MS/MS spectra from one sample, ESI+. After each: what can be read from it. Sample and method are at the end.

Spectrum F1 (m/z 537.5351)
66.0110 <3>
215.1083 <3>
281.2946 <29> <C18H37N2+>
282.2785 <100> <C18H36NO+>
283.2825 <5>
299.3049 <29> <C18H39N2O+>
What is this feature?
Ion C34H69N2O2+, likely [M+H]+ of C34H68N2O2; structure open. Class: Fatty Acyls. tR 12.9 min.
Structure candidates for C34H68N2O2 [M+H]+, most likely first: 0.54 N-[2-(hexadecanoylamino)ethyl]hexadecanamide, CCCCCCCCCCCCCCCC(=O)NCCNC(=O)CCCCCCCCCCCCCCC; 0.46 something else

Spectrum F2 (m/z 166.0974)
70.9260 <5>
79.9297 <5>
83.0605 <10> <C4H7N2+>
84.0445 <26> <C4H6NO+>
124.0871 <83> <C6H10N3+>
125.0710 <8> <C6H9N2O+>
125.0823 <7>
137.9314 <5>
142.9669 <9>
148.0868 <13> <C8H10N3+>
149.0706 <12> <C8H9N2O+>
154.8471 <6>
166.0975 <100> <C8H12N3O+ precursor>
What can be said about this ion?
Composition C8H12N3O+; not identified further. tR 13.7 min.

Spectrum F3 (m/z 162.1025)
91.9128 <3>
110.0712 <3> <C5H8N3+>
111.9684 <6>
122.0841 <23> <C7H10N2+•>
135.0915 <4> <C8H11N2+>
162.1026 <100> <C9H12N3+ precursor>
Identity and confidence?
Ion C9H12N3+, likely [M+H]+ of C9H11N3; structure open. tR 13.8 min.
Structure candidates for C9H11N3 [M+H]+, most likely first: 0.06 2-(4,5-diamino-2-methylphenyl)acetonitrile, Cc1cc(N)c(N)cc1CC#N; 0.04 2-(3,4-diamino-2-methylphenyl)acetonitrile, Cc1c(CC#N)ccc(N)c1N; 0.03 2-[(4,6-dimethyl-2-pyridinyl)amino]acetonitrile, Cc1cc(C)nc(NCC#N)c1; 0.87 something else

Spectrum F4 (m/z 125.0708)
83.0604 <4> <C4H7N2+>
84.0445 <40> <C4H6NO+>
97.0759 <1>
107.0603 <2> <C6H7N2+>
116.9719 <2>
125.0710 <100> <C6H9N2O+ precursor>
What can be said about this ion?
Composition C6H9N2O+; not identified further. tR 13.8 min.

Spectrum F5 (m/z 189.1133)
58.9626 <2>
69.0137 <2>
107.0604 <13> <C6H7N2+>
148.0872 <29> <C8H10N3+>
149.0818 <3> <C7H9N4+>
172.0868 <43> <C10H10N3+>
189.1139 <100> <C10H13N4+ precursor>
Best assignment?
Composition C10H13N4+; not identified further. tR 13.8 min.

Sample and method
Mass spectrometer: Q Exactive
Run type: blank
Method: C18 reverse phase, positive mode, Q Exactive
Data set: ONR Primary - Stool
Tags: GNPS, stool, sleep, metabolomics
